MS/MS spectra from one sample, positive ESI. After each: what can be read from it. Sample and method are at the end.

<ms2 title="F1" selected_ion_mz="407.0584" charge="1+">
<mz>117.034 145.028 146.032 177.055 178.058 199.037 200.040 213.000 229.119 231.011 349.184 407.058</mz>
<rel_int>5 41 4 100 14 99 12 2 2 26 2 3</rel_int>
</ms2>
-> Ion C16H16NaO11+, likely [M+Na]+ of C16H16O11; structure open. Confidence 0.99. Eluted at 125 s.
Possible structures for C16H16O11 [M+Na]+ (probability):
- 2-Feruloylhydroxycitric acid, COc1cc(C=CC(=O)OC(C(=O)O)C(O)(CC(=O)O)C(=O)O)ccc1O: 45%
- none of these: 55%
Annotated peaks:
- 117.034 C8H5O+
- 145.028 C9H5O2+
- 177.055 C10H9O3+
- 199.037 C10H8NaO3+
- 231.011 C6H8NaO8+
- 407.058 C16H16NaO11+ (precursor)

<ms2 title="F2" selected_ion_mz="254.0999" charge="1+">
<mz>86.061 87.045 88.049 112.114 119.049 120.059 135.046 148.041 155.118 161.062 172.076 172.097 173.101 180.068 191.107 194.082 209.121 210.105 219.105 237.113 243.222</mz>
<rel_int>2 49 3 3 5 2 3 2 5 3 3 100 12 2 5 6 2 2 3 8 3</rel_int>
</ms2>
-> Ion C10H17NNaO5+, likely [M+Na]+ of C10H17NO5; structure open. Class: Carboxylic acids and derivatives. Another ion of the same compound would help confirm this. Confidence 0.91. Eluted at 126 s.
Annotated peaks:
- 87.045 C4H7O2+
- 119.049 C8H7O+
- 172.097 C8H14NO3+ (C2H3NaO2 lost)
- 194.082 C10H12NO3+ (H5NaO2 lost)

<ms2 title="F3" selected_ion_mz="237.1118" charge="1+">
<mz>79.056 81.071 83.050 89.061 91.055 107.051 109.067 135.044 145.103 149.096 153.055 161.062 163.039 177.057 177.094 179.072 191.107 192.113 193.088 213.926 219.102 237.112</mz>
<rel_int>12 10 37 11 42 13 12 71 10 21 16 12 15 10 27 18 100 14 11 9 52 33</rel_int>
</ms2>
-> The ion is C13H17O4+. Confidence 1.00. Eluted at 98 s.
Annotated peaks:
- 83.050 C5H7O+
- 91.055 C7H7+
- 135.044 C8H7O2+
- 149.096 C10H13O+ (C3H4O3 lost)
- 153.055 C8H9O3+ (C5H8O lost)
- 163.039 C9H7O3+ (C4H10O lost)
- 191.107 C12H15O2+ (CH2O2 lost)
- 219.102 C13H15O3+ (H2O lost)
- 237.112 C13H17O4+ (precursor)

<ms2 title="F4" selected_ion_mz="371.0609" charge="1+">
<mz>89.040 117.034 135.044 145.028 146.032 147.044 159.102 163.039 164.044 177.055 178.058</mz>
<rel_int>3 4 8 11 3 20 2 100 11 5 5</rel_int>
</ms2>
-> Ion C15H15O11+, likely [M+H]+ of C15H14O11; structure open. Confidence 0.97. Eluted at 101 s.
Possible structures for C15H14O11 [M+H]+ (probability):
- 2-O-Caffeoylhydroxycitric acid, O=C(O)CC(O)(C(=O)O)C(OC(=O)C=Cc1ccc(O)c(O)c1)C(=O)O: 17%
- none of these: 83%
Annotated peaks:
- 135.044 C8H7O2+
- 145.028 C9H5O2+
- 147.044 C9H7O2+
- 163.039 C9H7O3+
- 177.055 C10H9O3+

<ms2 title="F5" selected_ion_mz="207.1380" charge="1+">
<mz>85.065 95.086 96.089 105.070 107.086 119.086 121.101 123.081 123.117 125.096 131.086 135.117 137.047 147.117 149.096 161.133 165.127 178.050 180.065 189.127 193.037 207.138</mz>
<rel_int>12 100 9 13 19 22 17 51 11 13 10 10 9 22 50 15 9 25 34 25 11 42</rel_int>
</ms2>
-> The ion is C13H19O2+. Confidence 1.00. Eluted at 107 s.
Possible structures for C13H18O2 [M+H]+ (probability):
- 4-Oxo-b-ionone, CC(=O)C=CC1=C(C)C(=O)CCC1(C)C: 8%
- 3,5,5-trimethyl-4-[(E)-3-oxobut-1-enyl]cyclohex-2-en-1-one, CC(=O)C=CC1C(C)=CC(=O)CC1(C)C: 5%
- none of these: 87%
Annotated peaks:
- 85.065 C5H9O+
- 95.086 C7H11+
- 105.070 C8H9+
- 107.086 C8H11+
- 119.086 C9H11+ (C4H8O2 lost)
- 121.101 C9H13+ (C4H6O2 lost)
- 123.081 C8H11O+ (C5H8O lost)
- 123.117 C9H15+ (C4H4O2 lost)
- 125.096 C8H13O+ (C5H6O lost)
- 131.086 C10H11+ (C3H8O2 lost)
- 135.117 C10H15+ (C3H4O2 lost)
- 147.117 C11H15+ (C2H4O2 lost)
- 149.096 C10H13O+ (C3H6O lost)
- 161.133 C12H17+ (CH2O2 lost)
- 165.127 C11H17O+ (C2H2O lost)
- 189.127 C13H17O+ (H2O lost)
- 207.138 C13H19O2+ (precursor)

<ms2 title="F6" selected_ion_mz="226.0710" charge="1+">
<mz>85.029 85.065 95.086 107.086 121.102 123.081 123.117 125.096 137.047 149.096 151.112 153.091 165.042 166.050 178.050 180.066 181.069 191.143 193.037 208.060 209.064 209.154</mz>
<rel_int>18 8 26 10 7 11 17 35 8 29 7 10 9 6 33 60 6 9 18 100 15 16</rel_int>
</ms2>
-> Ion C10H12NO5+, likely [M+H]+ of C10H11NO5; structure open. Confidence 0.96. Eluted at 117 s.
Possible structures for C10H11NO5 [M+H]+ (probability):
- HM2BOA, COc1ccc2c(c1OC)OC(O)C(=O)N2: 35%
- COc1c(CO)ccc2c1OC(O)C(=O)N2: 6%
- 7-amino-3-hydroxy-4,6-dimethoxy-3H-2-benzofuran-1-one, COc1cc(OC)c2c(c1N)C(=O)OC2O: 5%
- none of these: 54%
Annotated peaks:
- 85.029 C4H5O2+
- 85.065 C5H9O+
- 95.086 C7H11+
- 107.086 C8H11+
- 123.081 C8H11O+
- 166.050 C8H8NO3+ (C2H4O2 lost)
- 178.050 C9H8NO3+ (CH4O2 lost)
- 180.066 C9H10NO3+ (CH2O2 lost)
- 193.037 C9H7NO4+•
- 208.060 C10H10NO4+ (H2O lost)

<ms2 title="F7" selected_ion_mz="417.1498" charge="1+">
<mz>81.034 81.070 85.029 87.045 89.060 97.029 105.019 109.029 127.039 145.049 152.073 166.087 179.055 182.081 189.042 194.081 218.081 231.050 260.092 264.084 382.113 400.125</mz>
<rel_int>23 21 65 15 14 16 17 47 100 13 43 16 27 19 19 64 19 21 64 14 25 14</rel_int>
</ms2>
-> Ion C17H25N2O10+, likely [M+NH4]+ of C17H21NO10; structure open. Confidence 0.94. Eluted at 115 s.
Possible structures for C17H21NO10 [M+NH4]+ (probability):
- O=C(O)CC(=O)OCC1OC(N2C(=O)C3CC=CCC3C2=O)C(O)C(O)C1O (in silico): 12%
- none of these: 88%
Annotated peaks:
- 81.034 C5H5O+
- 81.070 C6H9+
- 85.029 C4H5O2+
- 87.045 C4H7O2+
- 89.060 C4H9O2+
- 97.029 C5H5O2+
- 105.019 C3H5O4+
- 109.029 C6H5O2+
- 127.039 C6H7O3+
- 145.049 C6H9O4+
- 166.087 C9H12NO2+
- 179.055 C6H11O6+
- 182.081 C9H12NO3+
- 189.042 C10H7NO3+•
- 194.081 C10H12NO3+
- 218.081 C12H12NO3+
- 231.050 C9H11O7+
- 260.092 C14H14NO4+
- 382.113 C17H20NO9+ (H2O + NH3 lost)
- 400.125 C17H22NO10+ (NH3 lost)

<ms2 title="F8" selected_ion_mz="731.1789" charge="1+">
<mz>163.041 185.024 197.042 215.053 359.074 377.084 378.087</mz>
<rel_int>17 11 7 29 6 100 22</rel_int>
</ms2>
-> The ion is C32H36NaO18+. Class: Organooxygen compounds. Confidence 1.00. Eluted at 69 s.
Annotated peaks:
- 197.042 C7H10NaO5+
- 215.053 C7H12NaO6+
- 359.074 C16H16NaO8+
- 377.084 C16H18NaO9+

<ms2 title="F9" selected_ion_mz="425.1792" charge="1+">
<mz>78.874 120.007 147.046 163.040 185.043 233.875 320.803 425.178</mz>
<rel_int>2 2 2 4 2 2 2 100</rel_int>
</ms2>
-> Not annotated. Eluted at 87 s.

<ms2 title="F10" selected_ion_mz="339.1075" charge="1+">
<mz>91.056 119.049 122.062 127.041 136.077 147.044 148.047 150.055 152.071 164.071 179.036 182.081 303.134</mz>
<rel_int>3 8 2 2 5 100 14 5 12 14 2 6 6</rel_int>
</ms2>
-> Ion C16H19O8+, likely [M+H]+ of C16H18O8; structure open. Confidence 0.96. Eluted at 90 s.
Possible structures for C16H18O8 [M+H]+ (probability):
- O=C(C=Cc1ccc(O)cc1)OC1CC(O)(C(=O)O)CC(O)C1O: 17%
- 4-P-Coumaroylquinic acid, O=C(C=Cc1ccc(O)cc1)OC1C(O)CC(O)(C(=O)O)CC1O: 8%
- O=C(C=Cc1ccc(O)cc1)OC1(C(=O)O)CC(O)C(O)C(O)C1: 4%
- O=C(C=Cc1ccc(O)cc1)OC(=O)C1(O)CC(O)C(O)C(O)C1: 3%
- none of these: 68%
Annotated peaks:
- 119.049 C8H7O+
- 147.044 C9H7O2+

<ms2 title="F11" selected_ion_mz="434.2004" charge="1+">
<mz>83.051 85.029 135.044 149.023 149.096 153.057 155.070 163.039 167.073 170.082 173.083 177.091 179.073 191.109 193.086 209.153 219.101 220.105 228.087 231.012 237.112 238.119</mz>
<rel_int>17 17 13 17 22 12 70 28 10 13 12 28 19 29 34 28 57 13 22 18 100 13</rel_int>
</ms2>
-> The ion is C19H32NO10+. Confidence 0.95. Eluted at 103 s.
Annotated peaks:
- 85.029 C4H5O2+
- 135.044 C8H7O2+
- 149.023 C8H5O3+
- 149.096 C10H13O+
- 155.070 C8H11O3+
- 163.039 C9H7O3+
- 167.073 C12H9N+•
- 170.082 C8H12NO3+
- 173.083 C11H11NO+•
- 177.091 C11H13O2+
- 179.073 C13H9N+•
- 193.086 C11H13O3+
- 209.153 C13H21O2+
- 219.101 C13H15O3+
- 228.087 C10H14NO5+
- 237.112 C13H17O4+
- 238.119 C13H18O4+•

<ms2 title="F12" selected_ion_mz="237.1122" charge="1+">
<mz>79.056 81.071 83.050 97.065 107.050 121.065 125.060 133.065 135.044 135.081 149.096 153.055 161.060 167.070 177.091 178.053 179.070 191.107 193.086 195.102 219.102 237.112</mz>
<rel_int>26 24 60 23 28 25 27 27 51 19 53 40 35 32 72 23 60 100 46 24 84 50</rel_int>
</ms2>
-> The ion is C13H17O4+. Confidence 1.00. Eluted at 122 s.
Annotated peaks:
- 81.071 C6H9+
- 83.050 C5H7O+
- 97.065 C6H9O+
- 107.050 C7H7O+
- 121.065 C8H9O+
- 125.060 C7H9O2+
- 133.065 C9H9O+
- 135.044 C8H7O2+
- 135.081 C9H11O+
- 149.096 C10H13O+ (C3H4O3 lost)
- 153.055 C8H9O3+ (C5H8O lost)
- 161.060 C10H9O2+ (C3H8O2 lost)
- 167.070 C9H11O3+ (C4H6O lost)
- 177.091 C11H13O2+ (C2H4O2 lost)
- 179.070 C10H11O3+ (C3H6O lost)
- 191.107 C12H15O2+ (CH2O2 lost)
- 193.086 C11H13O3+ (C2H4O lost)
- 195.102 C11H15O3+ (C2H2O lost)
- 219.102 C13H15O3+ (H2O lost)
- 237.112 C13H17O4+ (precursor)

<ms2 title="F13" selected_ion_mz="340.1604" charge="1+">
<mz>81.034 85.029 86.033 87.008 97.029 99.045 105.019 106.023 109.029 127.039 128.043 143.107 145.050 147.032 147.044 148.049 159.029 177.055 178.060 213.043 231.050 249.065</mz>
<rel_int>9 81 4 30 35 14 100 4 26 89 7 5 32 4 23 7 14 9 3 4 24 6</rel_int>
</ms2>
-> Ion C13H26NO9+, likely [M+NH4]+ of C13H22O9; structure open. Confidence 0.97. Eluted at 125 s.
Possible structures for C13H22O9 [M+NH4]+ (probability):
- CCCCOC1OC(COC(=O)CC(=O)O)C(O)C(O)C1O (in silico): 11%
- CC(C)COC1OC(COC(=O)CC(=O)O)C(O)C(O)C1O (in silico): 3%
- none of these: 86%
Annotated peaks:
- 81.034 C5H5O+
- 85.029 C4H5O2+
- 87.008 C3H3O3+
- 97.029 C5H5O2+
- 99.045 C5H7O2+
- 105.019 C3H5O4+
- 109.029 C6H5O2+
- 127.039 C6H7O3+
- 143.107 C8H15O2+
- 145.050 C6H9O4+
- 147.044 C9H7O2+
- 159.029 C6H7O5+
- 177.055 C10H9O3+

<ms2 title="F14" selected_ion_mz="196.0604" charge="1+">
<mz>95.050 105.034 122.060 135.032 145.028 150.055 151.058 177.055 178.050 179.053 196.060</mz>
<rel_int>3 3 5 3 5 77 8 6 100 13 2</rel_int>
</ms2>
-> The ion is C9H10NO4+. Possibly formed in the source. Confidence 1.00. Eluted at 114 s.
Annotated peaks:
- 122.060 C7H8NO+ (C2H2O3 lost)
- 150.055 C8H8NO2+ (CH2O2 lost)
- 178.050 C9H8NO3+ (H2O lost)
- 196.060 C9H10NO4+ (precursor)

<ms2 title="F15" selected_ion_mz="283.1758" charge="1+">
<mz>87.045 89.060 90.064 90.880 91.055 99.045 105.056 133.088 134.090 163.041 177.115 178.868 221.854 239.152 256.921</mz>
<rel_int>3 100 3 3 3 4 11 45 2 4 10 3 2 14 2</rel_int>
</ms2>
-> Level 2: Hexaethylene glycol | C12H26O7 | [M+H]+ | OCCOCCOCCOCCOCCOCCO. Eluted at 93 s.
Annotated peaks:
- 87.045 C4H7O2+
- 89.060 C4H9O2+ (piece *CCOCCO)

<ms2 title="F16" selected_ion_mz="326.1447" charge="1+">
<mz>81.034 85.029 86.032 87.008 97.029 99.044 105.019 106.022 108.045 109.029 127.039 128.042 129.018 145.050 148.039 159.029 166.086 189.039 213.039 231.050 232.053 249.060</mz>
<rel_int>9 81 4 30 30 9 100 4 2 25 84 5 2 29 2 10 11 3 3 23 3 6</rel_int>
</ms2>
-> Ion C12H24NO9+, likely [M+NH4]+ of C12H20O9; structure open. Class: Organooxygen compounds. Confidence 0.99. Eluted at 71 s.
Possible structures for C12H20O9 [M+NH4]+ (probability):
- CC(C)OC1OC(COC(=O)CC(=O)O)C(O)C(O)C1O (in silico): 15%
- CCCOC1OC(COC(=O)CC(=O)O)C(O)C(O)C1O (in silico): 7%
- none of these: 78%
Annotated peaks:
- 81.034 C5H5O+
- 85.029 C4H5O2+
- 87.008 C3H3O3+
- 97.029 C5H5O2+
- 99.044 C5H7O2+
- 105.019 C3H5O4+
- 109.029 C6H5O2+
- 127.039 C6H7O3+
- 145.050 C6H9O4+
- 159.029 C6H7O5+
- 166.086 C9H12NO2+
- 231.050 C9H11O7+ (C3H13NO2 lost)
- 249.060 C9H13O8+ (C3H11NO lost)

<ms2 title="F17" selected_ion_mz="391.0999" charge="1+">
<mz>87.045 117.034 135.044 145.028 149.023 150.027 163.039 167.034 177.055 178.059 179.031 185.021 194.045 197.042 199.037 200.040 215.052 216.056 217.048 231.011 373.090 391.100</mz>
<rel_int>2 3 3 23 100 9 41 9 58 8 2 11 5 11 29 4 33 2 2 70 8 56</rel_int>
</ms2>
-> 3-O-Feruloylquinic acid, COc1cc(C=CC(=O)OC2CC(O)(C(=O)O)CC(O)C2O)ccc1O or a close isomer (C17H20O9, [M+Na]+). Class: Organooxygen compounds. Confidence 1.00. Eluted at 108 s.
Possible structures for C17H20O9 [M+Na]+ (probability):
- 3-O-Feruloylquinic acid, COc1cc(C=CC(=O)OC2CC(O)(C(=O)O)CC(O)C2O)ccc1O: 36%
- 4-Feruloylquinic acid, COc1cc(C=CC(=O)OC2C(O)CC(O)(C(=O)O)CC2O)ccc1O: 9%
- COc1ccc(C=CC(=O)OC2C(O)CC(O)(C(=O)O)CC2O)cc1O: 4%
- COc1ccc(C=CC(=O)OC2CC(O)(C(=O)O)CC(O)C2O)cc1O: 3%
- none of these: 48%
Annotated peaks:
- 145.028 C9H5O2+
- 149.023 C8H5O3+
- 163.039 C9H7O3+
- 167.034 C8H7O4+
- 177.055 C10H9O3+
- 185.021 C9H6NaO3+
- 197.042 C7H10NaO5+
- 199.037 C10H8NaO3+
- 215.052 C7H12NaO6+
- 231.011 C6H8NaO8+
- 373.090 C17H18NaO8+ (H2O lost)
- 391.100 C17H20NaO9+ (precursor)

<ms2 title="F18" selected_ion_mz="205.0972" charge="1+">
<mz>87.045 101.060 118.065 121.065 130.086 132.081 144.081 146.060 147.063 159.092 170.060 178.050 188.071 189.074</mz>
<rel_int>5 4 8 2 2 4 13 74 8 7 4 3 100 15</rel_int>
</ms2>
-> Neutral formula C11H12N2O2 ([M+H]+); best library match Tryptophan, SMILES NC(Cc1c[nH]c2ccccc12)C(=O)O. Alternative with the same formula: O=C(O)CNCc1c[nH]c2ccccc12. (Organoheterocyclic compounds / Indoles and derivatives). Eluted at 72 s.
Annotated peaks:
- 118.065 C8H8N+ (C3H5NO2 lost)
- 132.081 C9H10N+ (C2H3NO2 lost)
- 144.081 C10H10N+ (CH3NO2 lost)
- 146.060 C9H8NO+ (C2H5NO lost)
- 159.092 C10H11N2+ (CH2O2 lost)
- 170.060 C11H8NO+ (H2O + NH3 lost)
- 188.071 C11H10NO2+ (NH3 lost)

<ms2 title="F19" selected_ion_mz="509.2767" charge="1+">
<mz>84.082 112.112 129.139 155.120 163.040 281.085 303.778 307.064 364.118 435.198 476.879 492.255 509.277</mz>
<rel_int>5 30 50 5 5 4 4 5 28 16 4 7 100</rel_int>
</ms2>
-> Ion C28H37N4O5+, likely [M+H]+ of C28H36N4O5; structure open. Confidence 0.98. Eluted at 83 s.
Annotated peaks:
- 84.082 C5H10N+
- 112.112 C7H14N+
- 129.139 C7H17N2+
- 163.040 C9H7O3+
- 364.118 C21H18NO5+
- 509.277 C28H37N4O5+ (precursor)

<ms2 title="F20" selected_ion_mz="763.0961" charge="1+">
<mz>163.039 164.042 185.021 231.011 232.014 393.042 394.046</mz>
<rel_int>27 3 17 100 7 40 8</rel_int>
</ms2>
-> The ion is C30H28NaO22+. Confidence 0.93. Eluted at 102 s.
Possible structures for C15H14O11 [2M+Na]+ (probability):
- 2-O-Caffeoylhydroxycitric acid, O=C(O)CC(O)(C(=O)O)C(OC(=O)C=Cc1ccc(O)c(O)c1)C(=O)O: 30%
- none of these: 70%
Annotated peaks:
- 163.039 C9H7O3+
- 185.021 C9H6NaO3+
- 231.011 C6H8NaO8+

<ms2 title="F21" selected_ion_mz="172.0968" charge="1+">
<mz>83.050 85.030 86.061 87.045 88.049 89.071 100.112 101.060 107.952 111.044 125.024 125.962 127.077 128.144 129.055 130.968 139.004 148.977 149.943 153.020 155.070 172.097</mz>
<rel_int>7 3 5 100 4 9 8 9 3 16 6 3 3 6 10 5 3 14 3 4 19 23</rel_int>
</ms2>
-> The ion is C8H14NO3+. Confidence 0.99. Eluted at 76 s.
Annotated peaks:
- 83.050 C5H7O+ (C3H7NO2 lost)
- 86.061 C4H8NO+ (C4H6O2 lost)
- 87.045 C4H7O2+ (C4H7NO lost)
- 100.112 C6H14N+ (C2O3 lost)
- 101.060 C5H9O2+ (C3H5NO lost)
- 111.044 C6H7O2+ (C2H7NO lost)
- 129.055 C6H9O3+ (C2H5N lost)
- 155.070 C8H11O3+ (NH3 lost)
- 172.097 C8H14NO3+ (precursor)

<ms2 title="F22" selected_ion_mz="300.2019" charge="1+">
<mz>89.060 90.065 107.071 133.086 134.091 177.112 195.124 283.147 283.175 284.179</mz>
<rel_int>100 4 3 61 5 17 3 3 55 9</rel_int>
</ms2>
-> Hexaethylene glycol, OCCOCCOCCOCCOCCOCCO; C12H26O7, [M+NH4]+. No standard was run. Class: Organooxygen compounds. Confidence 0.94. Eluted at 95 s.
Possible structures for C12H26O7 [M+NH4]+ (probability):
- Hexaethylene glycol, OCCOCCOCCOCCOCCOCCO: 94%
- none of these: 6%
Annotated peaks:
- 89.060 C4H9O2+ (piece *CCOCCO)
- 133.086 C6H13O3+ (piece *CCOCCOCCO)
- 283.175 C12H27O7+ (NH3 lost)

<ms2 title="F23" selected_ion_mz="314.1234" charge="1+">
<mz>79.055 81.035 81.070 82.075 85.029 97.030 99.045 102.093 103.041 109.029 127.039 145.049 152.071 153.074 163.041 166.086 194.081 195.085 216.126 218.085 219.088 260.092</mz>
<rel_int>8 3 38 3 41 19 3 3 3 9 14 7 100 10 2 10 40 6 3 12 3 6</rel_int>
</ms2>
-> Ion C14H20NO7+, likely [M+H]+ of C14H19NO7; structure open. Confidence 0.91. Eluted at 70 s.
Possible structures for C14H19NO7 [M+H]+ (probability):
- O=C1C2CC=CCC2C(=O)N1C1OC(CO)C(O)C(O)C1O (in silico): 20%
- none of these: 80%
Annotated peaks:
- 79.055 C6H7+
- 81.070 C6H9+
- 85.029 C4H5O2+
- 109.029 C6H5O2+
- 127.039 C6H7O3+
- 145.049 C6H9O4+
- 152.071 C8H10NO2+
- 166.086 C9H12NO2+
- 194.081 C10H12NO3+
- 260.092 C14H14NO4+ (3 H2O lost)

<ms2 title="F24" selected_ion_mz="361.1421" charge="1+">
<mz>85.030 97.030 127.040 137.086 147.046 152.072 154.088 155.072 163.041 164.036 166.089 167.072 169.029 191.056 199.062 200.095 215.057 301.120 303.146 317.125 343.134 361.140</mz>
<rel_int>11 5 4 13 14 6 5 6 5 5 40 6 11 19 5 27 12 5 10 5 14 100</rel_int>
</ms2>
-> Unassigned. Eluted at 85 s.

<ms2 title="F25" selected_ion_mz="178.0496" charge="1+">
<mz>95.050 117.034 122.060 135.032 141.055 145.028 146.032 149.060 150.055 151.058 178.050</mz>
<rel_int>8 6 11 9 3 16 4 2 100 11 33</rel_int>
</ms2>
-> The ion is C9H8NO3+. Confidence 1.00. Eluted at 103 s.
Annotated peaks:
- 95.050 C6H7O+ (C3HNO2 lost)
- 117.034 C8H5O+ (CH3NO2 lost)
- 122.060 C7H8NO+ (C2O2 lost)
- 150.055 C8H8NO2+ (CO lost)
- 178.050 C9H8NO3+ (precursor)

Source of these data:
Species: Zea mays
Mass spectrometer: Q-Exactive
Health: infected
Method: Q-Exactive LC-MS/MS
Title: 3D-Maize I
Repository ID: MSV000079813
